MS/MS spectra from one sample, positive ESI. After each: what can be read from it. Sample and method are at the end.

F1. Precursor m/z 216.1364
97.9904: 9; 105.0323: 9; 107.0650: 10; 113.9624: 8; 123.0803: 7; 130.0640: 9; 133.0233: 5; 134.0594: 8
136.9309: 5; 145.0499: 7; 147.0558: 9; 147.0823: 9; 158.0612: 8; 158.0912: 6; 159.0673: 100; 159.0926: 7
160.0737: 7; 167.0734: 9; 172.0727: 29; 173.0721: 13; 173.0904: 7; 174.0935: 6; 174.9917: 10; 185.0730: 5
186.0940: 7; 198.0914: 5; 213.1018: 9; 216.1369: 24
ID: Likely formula C14H17NO ([M+H]+, ion C14H18NO+). Class: Quinolines and derivatives. Confidence 0.94. It comes off at 292 s.
Annotated peaks: 105.0323 = C7H5O+ (C7H13N lost) | 123.0803 = C8H11O+ (C6H7N lost) | 130.0640 = C9H8N+ (C5H10O lost) | 134.0594 = C8H8NO+ (C6H10 lost) | 159.0673 = C10H9NO+• | 216.1369 = precursor
Structure candidates for C14H17NO [M+H]+, most likely first: Pseudane V, CCCCCc1cc(=O)c2ccccc2[nH]1, p=0.16 | 2-isopentylquinoline-4-one, CC(C)CCc1cc(=O)c2ccccc2[nH]1, p=0.04 | something else, p=0.80

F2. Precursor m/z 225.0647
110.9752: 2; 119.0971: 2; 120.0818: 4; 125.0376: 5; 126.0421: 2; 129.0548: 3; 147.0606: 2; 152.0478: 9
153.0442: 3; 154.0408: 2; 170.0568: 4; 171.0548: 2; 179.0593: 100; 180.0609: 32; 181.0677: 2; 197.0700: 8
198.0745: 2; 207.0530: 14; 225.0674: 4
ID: [M+H]+ of C13H8N2O2: phenazine-1-carboxylic acid, O=C(O)c1cccc2nc3ccccc3nc12. Class: Diazanaphthalenes. Confidence 0.95. It comes off at 314 s.
Annotated peaks: 152.0478 = C11H6N+ (C2H3NO2 lost) | 179.0593 = C12H7N2+ (CH2O2 lost) | 197.0700 = C12H9N2O+ (CO lost) | 225.0674 = precursor
Structure candidates for C13H8N2O2 [M+H]+, most likely first: phenazine-1-carboxylic acid, O=C(O)c1cccc2nc3ccccc3nc12, p=0.95 | something else, p=0.05

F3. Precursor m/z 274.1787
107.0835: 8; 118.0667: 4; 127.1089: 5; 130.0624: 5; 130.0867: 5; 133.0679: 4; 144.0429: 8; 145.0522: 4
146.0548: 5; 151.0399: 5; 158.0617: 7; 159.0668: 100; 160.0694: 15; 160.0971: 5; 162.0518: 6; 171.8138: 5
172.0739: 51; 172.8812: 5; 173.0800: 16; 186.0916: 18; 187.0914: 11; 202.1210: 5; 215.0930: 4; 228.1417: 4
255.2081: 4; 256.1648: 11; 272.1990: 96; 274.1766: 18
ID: Likely formula C17H23NO2 ([M+H]+, ion C17H24NO2+). Confidence 0.95. It comes off at 374 s.
Annotated peaks: 130.0867 = C6H12NO2+ (C11H12 lost) | 144.0429 = C9H6NO+ (C8H18O lost) | 159.0668 = C10H9NO+• | 172.0739 = C11H10NO+ (C6H14O lost) | 186.0916 = C12H12NO+ (C5H12O lost) | 202.1210 = C13H16NO+ (C4H8O lost) | 274.1766 = precursor
Structure candidates for C17H23NO2 [M+H]+, most likely first: 2-n-octyl-4-hydroxyquinoline N-oxide, CCCCCCCCc1cc(O)c2ccccc2[n+]1[O-], p=0.38 | 2-heptyl-1-methoxy-4(1H)-quinolinone, CCCCCCCc1cc(=O)c2ccccc2n1OC, p=0.09 | 3-heptyl-1-hydroxy-2-methylquinolin-4-one, CCCCCCCc1c(C)n(O)c2ccccc2c1=O, p=0.03 | something else, p=0.50

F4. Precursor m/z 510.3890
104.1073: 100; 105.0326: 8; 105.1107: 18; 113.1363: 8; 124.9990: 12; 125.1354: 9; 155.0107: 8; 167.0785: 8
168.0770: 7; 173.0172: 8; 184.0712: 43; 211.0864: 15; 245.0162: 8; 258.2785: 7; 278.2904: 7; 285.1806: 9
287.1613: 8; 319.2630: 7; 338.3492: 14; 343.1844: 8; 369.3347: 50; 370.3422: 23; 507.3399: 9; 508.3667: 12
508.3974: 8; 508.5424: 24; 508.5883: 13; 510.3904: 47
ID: Ion formula C26H57NO6P+; adduct and structure open. Class: Glycerophospholipids. Confidence 0.99. It comes off at 459 s.
Annotated peaks: 104.1073 = C5H14NO+ | 105.0326 = C7H5O+ | 124.9990 = C2H6O4P+ | 155.0107 = C3H8O5P+ | 168.0770 = C5H15NO3P+ | 258.2785 = C16H36NO+ | 285.1806 = C12H30O5P+ | 287.1613 = C11H28O6P+ | 369.3347 = C23H45O3+ (C3H12NO3P lost) | 510.3904 = precursor

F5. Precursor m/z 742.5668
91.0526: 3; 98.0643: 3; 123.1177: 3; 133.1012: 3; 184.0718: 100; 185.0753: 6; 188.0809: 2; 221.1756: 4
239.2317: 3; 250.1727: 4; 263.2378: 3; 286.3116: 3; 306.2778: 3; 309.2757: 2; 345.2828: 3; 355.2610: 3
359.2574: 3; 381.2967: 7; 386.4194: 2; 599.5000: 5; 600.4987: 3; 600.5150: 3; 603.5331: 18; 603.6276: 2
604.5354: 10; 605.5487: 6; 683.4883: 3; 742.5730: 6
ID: ether phosphatidylcholine; PC O-34:3; C42H80NO7P; [M+H]+. It comes off at 516 s.
Annotated peaks: 184.0718 = C5H15NO4P+ | 381.2967 = C23H41O4+ | 599.5000 = C39H67O4+ (C3H14NO3P lost) | 603.5331 = C39H71O4+ (C3H10NO3P lost) | 605.5487 = C39H73O4+ (C3H8NO3P lost) | 742.5730 = precursor

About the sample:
Organism: Homo sapiens
MS platform: maXis
Clinical group: cystic fibrosis
Material: cystic fibrosis sputum
Treatment: culture in medium at set pH
Dose: pH 7.5
Dataset: WinCF pH Experiment Dec 2015
